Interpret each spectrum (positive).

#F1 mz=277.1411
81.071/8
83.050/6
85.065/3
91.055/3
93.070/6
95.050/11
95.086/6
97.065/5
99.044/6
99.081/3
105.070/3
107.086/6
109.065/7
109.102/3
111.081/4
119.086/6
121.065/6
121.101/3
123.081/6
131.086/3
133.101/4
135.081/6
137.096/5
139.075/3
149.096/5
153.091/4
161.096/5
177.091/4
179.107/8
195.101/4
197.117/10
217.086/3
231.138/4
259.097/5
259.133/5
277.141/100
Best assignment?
Ion formula C14H22NaO4+; adduct and structure open. Another ion of the same compound would help confirm this. Confidence 0.98. It comes off at 6.4 min.
Fragment ions: 277.141 C14H22NaO4+ (precursor); 197.117 C11H17O3+ (C3H5NaO lost); 195.101 C11H15O3+ (C3H7NaO lost); 179.107 C11H15O2+ (C3H7NaO2 lost); 177.091 C11H13O2+; 161.096 C11H13O+; 153.091 C9H13O2+; 139.075 C8H11O2+; 131.086 C10H11+; 121.065 C8H9O+; 119.086 C9H11+; 111.081 C7H11O+; 109.102 C8H13+; 109.065 C7H9O+; 107.086 C8H11+; 105.070 C8H9+; 99.081 C6H11O+; 99.044 C5H7O2+; 97.065 C6H9O+; 95.086 C7H11+; 95.050 C6H7O+; 93.070 C7H9+; 91.055 C7H7+; 85.065 C5H9O+; 83.050 C5H7O+; 81.071 C6H9+

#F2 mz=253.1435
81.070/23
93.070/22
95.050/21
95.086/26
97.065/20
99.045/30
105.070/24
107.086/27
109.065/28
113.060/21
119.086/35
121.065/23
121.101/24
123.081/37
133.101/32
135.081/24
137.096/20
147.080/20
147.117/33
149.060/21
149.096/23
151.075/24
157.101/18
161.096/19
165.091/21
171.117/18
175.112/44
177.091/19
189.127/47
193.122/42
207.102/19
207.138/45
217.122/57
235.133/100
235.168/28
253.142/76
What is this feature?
No annotation. It comes off at 5.8 min.

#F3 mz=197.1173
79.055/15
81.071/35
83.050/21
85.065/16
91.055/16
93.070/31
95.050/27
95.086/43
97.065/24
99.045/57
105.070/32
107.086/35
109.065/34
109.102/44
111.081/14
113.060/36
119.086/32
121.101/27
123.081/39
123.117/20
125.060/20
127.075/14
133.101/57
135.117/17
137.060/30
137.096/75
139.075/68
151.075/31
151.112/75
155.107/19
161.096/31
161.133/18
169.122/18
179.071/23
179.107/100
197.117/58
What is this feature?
Level 3: related to the [M+H-H2O]+ ion of 5-(6-Methyl-6-hydroxyheptyl)furan-2(5H)-one, CC(C)(O)CCCCCC1C=CC(=O)O1, with +O -CH2 (+1.9793 Da). Ion formula C11H17O3+. Treat the relationship as a lead only. It comes off at 5.6 min.
Fragment ions: 197.117 C11H17O3+ (precursor); 179.107 C11H15O2+ (H2O lost); 161.096 C11H13O+ (2 H2O lost); 151.112 C10H15O+ (CH2O2 lost); 151.075 C9H11O2+ (C2H6O lost); 139.075 C8H11O2+ (C3H6O lost); 137.060 C8H9O2+ (C3H8O lost); 135.117 C10H15+ (CH2O3 lost); 125.060 C7H9O2+ (C4H8O lost); 123.117 C9H15+ (C2H2O3 lost); 119.086 C9H11+ (C2H6O3 lost); 113.060 C6H9O2+ (C5H8O lost); 111.081 C7H11O+ (C4H6O2 lost); 109.102 C8H13+ (C3H4O3 lost); 109.065 C7H9O+ (C4H8O2 lost); 107.086 C8H11+ (C3H6O3 lost); 105.070 C8H9+ (C3H8O3 lost); 99.045 C5H7O2+ (C6H10O lost); 97.065 C6H9O+; 95.086 C7H11+; 95.050 C6H7O+; 93.070 C7H9+; 85.065 C5H9O+; 83.050 C5H7O+; 81.071 C6H9+; 79.055 C6H7+

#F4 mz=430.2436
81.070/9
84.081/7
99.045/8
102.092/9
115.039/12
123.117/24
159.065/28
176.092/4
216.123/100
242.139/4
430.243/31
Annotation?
Ion formula C21H36NO8+; adduct and structure open. Class: Carboxylic acids and derivatives. Confidence 0.99. It comes off at 4.9 min.
Fragment ions: 430.243 C21H36NO8+ (precursor); 242.139 C12H20NO4+; 216.123 C10H18NO4+; 176.092 C7H14NO4+; 159.065 C7H11O4+; 123.117 C9H15+; 115.039 C5H7O3+; 102.092 C5H12NO+; 99.045 C5H7O2+; 84.081 C5H10N+; 81.070 C6H9+

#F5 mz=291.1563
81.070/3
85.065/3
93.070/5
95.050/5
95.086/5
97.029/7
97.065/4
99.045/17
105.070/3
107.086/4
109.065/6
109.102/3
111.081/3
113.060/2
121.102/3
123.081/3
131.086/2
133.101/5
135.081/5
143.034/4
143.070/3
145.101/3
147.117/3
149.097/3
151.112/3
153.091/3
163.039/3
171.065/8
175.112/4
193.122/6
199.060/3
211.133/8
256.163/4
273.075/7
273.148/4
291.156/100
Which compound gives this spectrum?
C15H24NaO4+; most likely C15H24O4 as [M+Na]+. No structure assigned. Confidence 0.92. It comes off at 6.9 min.
Fragment ions: 291.156 C15H24NaO4+ (precursor); 273.148 C15H22NaO3+ (H2O lost); 211.133 C12H19O3+ (C3H5NaO lost); 193.122 C12H17O2+ (C3H7NaO2 lost); 175.112 C12H15O+; 171.065 C8H11O4+; 153.091 C9H13O2+; 151.112 C10H15O+; 147.117 C11H15+; 145.101 C11H13+; 143.070 C7H11O3+; 143.034 C6H7O4+; 131.086 C10H11+; 113.060 C6H9O2+; 111.081 C7H11O+; 109.102 C8H13+; 109.065 C7H9O+; 107.086 C8H11+; 105.070 C8H9+; 99.045 C5H7O2+; 97.065 C6H9O+; 97.029 C5H5O2+; 95.086 C7H11+; 95.050 C6H7O+; 93.070 C7H9+; 85.065 C5H9O+; 81.070 C6H9+

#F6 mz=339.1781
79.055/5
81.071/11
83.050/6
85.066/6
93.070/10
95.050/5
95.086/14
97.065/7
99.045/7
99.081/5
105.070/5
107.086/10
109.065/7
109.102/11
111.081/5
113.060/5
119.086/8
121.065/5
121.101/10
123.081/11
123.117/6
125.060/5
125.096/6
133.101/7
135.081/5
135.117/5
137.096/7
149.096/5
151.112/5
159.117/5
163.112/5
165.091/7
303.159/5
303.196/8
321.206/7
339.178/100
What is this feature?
Ion formula C16H28NaO6+; adduct and structure open. Another ion of the same compound would help confirm this. Confidence 0.96. It comes off at 8.4 min.
Fragment ions: 339.178 C16H28NaO6+ (precursor); 165.091 C10H13O2+; 163.112 C11H15O+; 159.117 C12H15+; 151.112 C10H15O+; 135.117 C10H15+; 125.096 C8H13O+; 125.060 C7H9O2+; 123.117 C9H15+; 121.065 C8H9O+; 119.086 C9H11+; 113.060 C6H9O2+; 111.081 C7H11O+; 109.102 C8H13+; 109.065 C7H9O+; 107.086 C8H11+; 105.070 C8H9+; 99.081 C6H11O+; 99.045 C5H7O2+; 97.065 C6H9O+; 95.086 C7H11+; 95.050 C6H7O+; 93.070 C7H9+; 85.066 C5H9O+; 83.050 C5H7O+; 81.071 C6H9+; 79.055 C6H7+

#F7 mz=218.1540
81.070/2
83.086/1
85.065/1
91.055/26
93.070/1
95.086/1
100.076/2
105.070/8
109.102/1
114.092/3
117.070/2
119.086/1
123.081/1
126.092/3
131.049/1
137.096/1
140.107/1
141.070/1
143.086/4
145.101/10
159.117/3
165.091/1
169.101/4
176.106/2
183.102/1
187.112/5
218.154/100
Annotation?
Ion formula C14H20NO+; adduct and structure open. Confidence 1.00. It comes off at 7.5 min.
Fragment ions: 218.154 C14H20NO+ (precursor); 187.112 C13H15O+ (CH5N lost); 176.106 C11H14NO+ (C3H6 lost); 169.101 C13H13+ (CH7NO lost); 159.117 C12H15+ (C2H5NO lost); 145.101 C11H13+ (C3H7NO lost); 143.086 C11H11+ (C3H9NO lost); 140.107 C8H14NO+ (C6H6 lost); 126.092 C7H12NO+ (C7H8 lost); 119.086 C9H11+ (C5H9NO lost); 117.070 C9H9+; 114.092 C6H12NO+; 105.070 C8H9+; 100.076 C5H10NO+; 95.086 C7H11+; 91.055 C7H7+; 83.086 C6H11+; 81.070 C6H9+

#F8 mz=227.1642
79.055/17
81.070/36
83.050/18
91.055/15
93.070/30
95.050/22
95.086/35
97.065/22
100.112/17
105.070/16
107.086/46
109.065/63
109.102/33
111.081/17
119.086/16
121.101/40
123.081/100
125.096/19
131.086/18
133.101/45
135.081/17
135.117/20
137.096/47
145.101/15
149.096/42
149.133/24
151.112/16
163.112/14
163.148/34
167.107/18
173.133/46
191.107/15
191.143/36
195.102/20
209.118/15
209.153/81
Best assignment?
C13H23O3+; most likely C13H22O3 as [M+H]+. No structure assigned. Confidence 0.94. It comes off at 8.2 min.
Fragment ions: 209.153 C13H21O2+ (H2O lost); 191.143 C13H19O+ (2 H2O lost); 173.133 C13H17+ (3 H2O lost); 167.107 C10H15O2+ (C3H8O lost); 163.148 C12H19+ (CH2O2 + H2O lost); 163.112 C11H15O+ (C2H8O2 lost); 151.112 C10H15O+ (C3H8O2 lost); 149.133 C11H17+ (C2H6O3 lost); 145.101 C11H13+ (C2H10O3 lost); 135.117 C10H15+ (C3H8O3 lost); 131.086 C10H11+ (C3H12O3 lost); 125.096 C8H13O+; 119.086 C9H11+; 111.081 C7H11O+; 109.102 C8H13+; 109.065 C7H9O+; 107.086 C8H11+; 105.070 C8H9+; 97.065 C6H9O+; 95.086 C7H11+; 95.050 C6H7O+; 93.070 C7H9+; 91.055 C7H7+; 83.050 C5H7O+; 81.070 C6H9+; 79.055 C6H7+

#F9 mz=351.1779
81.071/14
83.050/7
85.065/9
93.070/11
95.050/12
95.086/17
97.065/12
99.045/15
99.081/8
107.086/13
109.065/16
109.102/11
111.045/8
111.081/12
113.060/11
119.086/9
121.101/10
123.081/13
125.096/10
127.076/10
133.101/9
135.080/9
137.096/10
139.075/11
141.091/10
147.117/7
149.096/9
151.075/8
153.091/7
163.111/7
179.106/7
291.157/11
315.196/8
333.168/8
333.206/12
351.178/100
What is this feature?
Ion formula C17H28NaO6+; adduct and structure open. Another ion of the same compound would help confirm this. Confidence 0.95. It comes off at 7.6 min.
Fragment ions: 351.178 C17H28NaO6+ (precursor); 333.168 C17H26NaO5+ (H2O lost); 291.157 C15H24NaO4+ (C2H4O2 lost); 179.106 C11H15O2+; 163.111 C11H15O+; 153.091 C9H13O2+; 151.075 C9H11O2+; 147.117 C11H15+; 141.091 C8H13O2+; 139.075 C8H11O2+; 127.076 C7H11O2+; 125.096 C8H13O+; 119.086 C9H11+; 113.060 C6H9O2+; 111.081 C7H11O+; 111.045 C6H7O2+; 109.102 C8H13+; 109.065 C7H9O+; 107.086 C8H11+; 99.081 C6H11O+; 99.045 C5H7O2+; 97.065 C6H9O+; 95.086 C7H11+; 95.050 C6H7O+; 93.070 C7H9+; 85.065 C5H9O+; 83.050 C5H7O+; 81.071 C6H9+

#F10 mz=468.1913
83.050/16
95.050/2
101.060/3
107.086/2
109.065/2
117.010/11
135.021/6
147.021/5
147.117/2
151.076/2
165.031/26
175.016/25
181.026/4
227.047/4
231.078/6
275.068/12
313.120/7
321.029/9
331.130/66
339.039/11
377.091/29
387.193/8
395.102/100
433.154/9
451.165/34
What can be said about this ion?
Formula only (level 4): C24H32NO5P, [M+Na]+. It comes off at 7.8 min.
Fragment ions: 451.165 C24H29NaO5P+ (NH3 lost); 395.102 C20H21NaO5P+ (C4H11N lost); 339.039 C16H13NaO5P+; 83.050 C5H7O+

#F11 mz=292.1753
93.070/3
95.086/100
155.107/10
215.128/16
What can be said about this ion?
Ion formula C13H26NO6+; adduct and structure open. Class: Carboxylic acids and derivatives. Confidence 1.00. It comes off at 7.9 min.
Fragment ions: 215.128 C11H19O4+ (C2H7NO2 lost); 155.107 C9H15O2+; 95.086 C7H11+

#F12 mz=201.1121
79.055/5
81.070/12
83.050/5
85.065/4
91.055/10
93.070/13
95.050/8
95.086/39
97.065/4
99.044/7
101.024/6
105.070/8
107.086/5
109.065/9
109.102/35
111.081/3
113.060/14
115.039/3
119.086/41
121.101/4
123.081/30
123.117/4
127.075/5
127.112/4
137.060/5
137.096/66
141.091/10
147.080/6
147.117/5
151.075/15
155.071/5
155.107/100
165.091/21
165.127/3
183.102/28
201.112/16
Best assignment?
Level 3: related to the [M+H-H2O]+ ion of Sebacic acid, O=C(O)CCCCCCCCC(=O)O, with +O (+15.9949 Da). That gives C10H17O4+. The link is tentative. It comes off at 4.8 min.
Fragment ions: 201.112 C10H17O4+ (precursor); 183.102 C10H15O3+ (H2O lost); 165.091 C10H13O2+ (2 H2O lost); 155.107 C9H15O2+ (CH2O2 lost); 155.071 C8H11O3+ (C2H6O lost); 147.080 C10H11O+ (3 H2O lost); 127.112 C8H15O+ (C2H2O3 lost); 119.086 C9H11+ (CH6O4 lost); 113.060 C6H9O2+ (C4H8O2 lost); 111.081 C7H11O+ (C3H6O3 lost); 109.065 C7H9O+ (C3H8O3 lost); 107.086 C8H11+ (C2H6O4 lost); 99.044 C5H7O2+; 97.065 C6H9O+; 95.086 C7H11+; 95.050 C6H7O+; 93.070 C7H9+; 85.065 C5H9O+; 83.050 C5H7O+; 81.070 C6H9+; 79.055 C6H7+

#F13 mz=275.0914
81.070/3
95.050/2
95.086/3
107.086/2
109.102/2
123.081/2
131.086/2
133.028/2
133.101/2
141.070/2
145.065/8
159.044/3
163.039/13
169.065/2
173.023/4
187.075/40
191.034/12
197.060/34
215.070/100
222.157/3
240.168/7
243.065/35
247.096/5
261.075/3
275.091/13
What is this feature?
Ion formula C15H15O5+; adduct and structure open. Confidence 1.00. It comes off at 7.4 min.
Fragment ions: 275.091 C15H15O5+ (precursor); 247.096 C14H15O4+ (CO lost); 243.065 C14H11O4+ (CH4O lost); 215.070 C13H11O3+ (C2H4O2 lost); 197.060 C13H9O2+ (C2H6O3 lost); 191.034 C10H7O4+ (C5H8O lost); 187.075 C12H11O2+ (C3H4O3 lost); 163.039 C9H7O3+; 145.065 C10H9O+

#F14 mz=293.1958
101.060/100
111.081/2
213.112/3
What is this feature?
C14H29O6+; most likely C14H28O6 as [M+H]+. No structure assigned. Confidence 0.85. It comes off at 6.2 min.
Fragment ions: 101.060 C5H9O2+

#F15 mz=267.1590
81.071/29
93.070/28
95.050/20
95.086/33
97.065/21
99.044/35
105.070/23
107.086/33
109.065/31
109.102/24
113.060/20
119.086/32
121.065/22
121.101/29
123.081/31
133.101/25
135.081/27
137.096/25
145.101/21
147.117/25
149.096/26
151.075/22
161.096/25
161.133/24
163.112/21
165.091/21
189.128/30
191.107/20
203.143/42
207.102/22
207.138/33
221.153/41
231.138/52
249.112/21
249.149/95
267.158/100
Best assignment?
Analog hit: artemisinin | CC1CCC2C(C)C(=O)OC3OC4(C)CCC1C32OO4 | [M+H-H2O]+ | delta +2.0157 | +H2. That gives C15H23O4+. The formula is firmer than the structure. It comes off at 6.5 min.
Fragment ions: 267.158 C15H23O4+ (precursor); 249.149 C15H21O3+ (H2O lost); 231.138 C15H19O2+ (2 H2O lost); 221.153 C14H21O2+ (CH2O2 lost); 207.138 C13H19O2+ (C2H4O2 lost); 207.102 C12H15O3+ (C3H8O lost); 203.143 C14H19O+ (CH2O2 + H2O lost); 191.107 C12H15O2+ (C3H8O2 lost); 189.128 C13H17O+ (C2H6O3 lost); 165.091 C10H13O2+; 163.112 C11H15O+; 161.133 C12H17+; 161.096 C11H13O+; 151.075 C9H11O2+; 147.117 C11H15+; 145.101 C11H13+; 121.065 C8H9O+; 119.086 C9H11+; 109.102 C8H13+; 109.065 C7H9O+; 107.086 C8H11+; 105.070 C8H9+; 99.044 C5H7O2+; 97.065 C6H9O+; 95.086 C7H11+; 95.050 C6H7O+; 93.070 C7H9+; 81.071 C6H9+

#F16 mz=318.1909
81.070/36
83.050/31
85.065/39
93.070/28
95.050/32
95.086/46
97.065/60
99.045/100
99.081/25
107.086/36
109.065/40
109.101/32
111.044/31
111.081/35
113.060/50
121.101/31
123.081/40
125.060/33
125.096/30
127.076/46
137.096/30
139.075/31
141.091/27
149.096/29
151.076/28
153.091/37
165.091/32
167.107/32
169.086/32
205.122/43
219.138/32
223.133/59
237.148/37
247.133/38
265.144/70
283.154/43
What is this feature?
Ion formula C15H28NO6+; adduct and structure open. Confidence 1.00. It comes off at 6.0 min.
Fragment ions: 283.154 C15H23O5+ (H2O + NH3 lost); 265.144 C15H21O4+ (2 H2O + NH3 lost); 247.133 C15H19O3+ (H9NO3 lost); 237.148 C14H21O3+ (CH7NO3 lost); 223.133 C13H19O3+ (C2H9NO3 lost); 219.138 C14H19O2+ (CH9NO4 lost); 205.122 C13H17O2+; 169.086 C9H13O3+; 167.107 C10H15O2+; 165.091 C10H13O2+; 153.091 C9H13O2+; 151.076 C9H11O2+; 141.091 C8H13O2+; 139.075 C8H11O2+; 127.076 C7H11O2+; 125.096 C8H13O+; 125.060 C7H9O2+; 113.060 C6H9O2+; 111.081 C7H11O+; 111.044 C6H7O2+; 109.101 C8H13+; 109.065 C7H9O+; 107.086 C8H11+; 99.081 C6H11O+; 99.045 C5H7O2+; 97.065 C6H9O+; 95.086 C7H11+; 95.050 C6H7O+; 93.070 C7H9+; 85.065 C5H9O+; 83.050 C5H7O+; 81.070 C6H9+

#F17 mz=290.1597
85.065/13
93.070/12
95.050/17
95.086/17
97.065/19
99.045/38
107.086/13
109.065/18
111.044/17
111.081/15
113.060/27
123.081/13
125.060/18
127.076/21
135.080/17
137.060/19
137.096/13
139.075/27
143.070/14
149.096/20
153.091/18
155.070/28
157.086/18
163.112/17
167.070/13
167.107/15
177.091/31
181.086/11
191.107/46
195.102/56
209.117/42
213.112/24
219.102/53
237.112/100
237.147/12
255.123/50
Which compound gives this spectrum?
Ion formula C13H24NO6+; adduct and structure open. Confidence 1.00. It comes off at 4.7 min.
Fragment ions: 255.123 C13H19O5+ (H2O + NH3 lost); 237.112 C13H17O4+ (2 H2O + NH3 lost); 219.102 C13H15O3+ (H9NO3 lost); 213.112 C11H17O4+ (C2H7NO2 lost); 209.117 C12H17O3+ (CH7NO3 lost); 195.102 C11H15O3+ (C2H9NO3 lost); 191.107 C12H15O2+ (CH9NO4 lost); 181.086 C10H13O3+; 177.091 C11H13O2+; 167.107 C10H15O2+; 163.112 C11H15O+; 157.086 C8H13O3+; 155.070 C8H11O3+; 153.091 C9H13O2+; 143.070 C7H11O3+; 139.075 C8H11O2+; 137.060 C8H9O2+; 127.076 C7H11O2+; 125.060 C7H9O2+; 113.060 C6H9O2+; 111.081 C7H11O+; 111.044 C6H7O2+; 109.065 C7H9O+; 107.086 C8H11+; 99.045 C5H7O2+; 97.065 C6H9O+; 95.086 C7H11+; 95.050 C6H7O+; 93.070 C7H9+; 85.065 C5H9O+

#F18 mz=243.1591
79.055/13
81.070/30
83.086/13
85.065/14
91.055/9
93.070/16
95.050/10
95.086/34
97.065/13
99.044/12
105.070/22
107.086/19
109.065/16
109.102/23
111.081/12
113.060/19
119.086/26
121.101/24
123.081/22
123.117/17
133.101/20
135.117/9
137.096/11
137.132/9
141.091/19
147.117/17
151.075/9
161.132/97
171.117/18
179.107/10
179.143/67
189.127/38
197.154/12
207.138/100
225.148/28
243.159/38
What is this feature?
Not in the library, but it fragments like Dodecanedioic acid (O=C(O)CCCCCCCCCCC(=O)O) offset by +12.0000 = +C. Formula C13H22O4, [M+H]+. The link is tentative. It comes off at 7.2 min.
Fragment ions: 243.159 C13H23O4+ (precursor); 225.148 C13H21O3+ (H2O lost); 207.138 C13H19O2+ (2 H2O lost); 197.154 C12H21O2+ (CH2O2 lost); 189.127 C13H17O+ (3 H2O lost); 179.143 C12H19O+ (CH2O2 + H2O lost); 171.117 C13H15+ (H8O4 lost); 161.132 C12H17+ (CH6O4 lost); 147.117 C11H15+ (C2H8O4 lost); 141.091 C8H13O2+; 137.132 C10H17+; 135.117 C10H15+; 123.117 C9H15+; 119.086 C9H11+; 113.060 C6H9O2+; 111.081 C7H11O+; 109.102 C8H13+; 109.065 C7H9O+; 107.086 C8H11+; 105.070 C8H9+; 97.065 C6H9O+; 95.086 C7H11+; 95.050 C6H7O+; 93.070 C7H9+; 91.055 C7H7+; 85.065 C5H9O+; 83.086 C6H11+; 81.070 C6H9+; 79.055 C6H7+

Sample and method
Source given for the study: Lingulodinium
Instrument: Q Exactive
Setting: coastal pier, red tide bloom
Material: sea spray aerosol (PPL extracted)
Method: positive mode
Title: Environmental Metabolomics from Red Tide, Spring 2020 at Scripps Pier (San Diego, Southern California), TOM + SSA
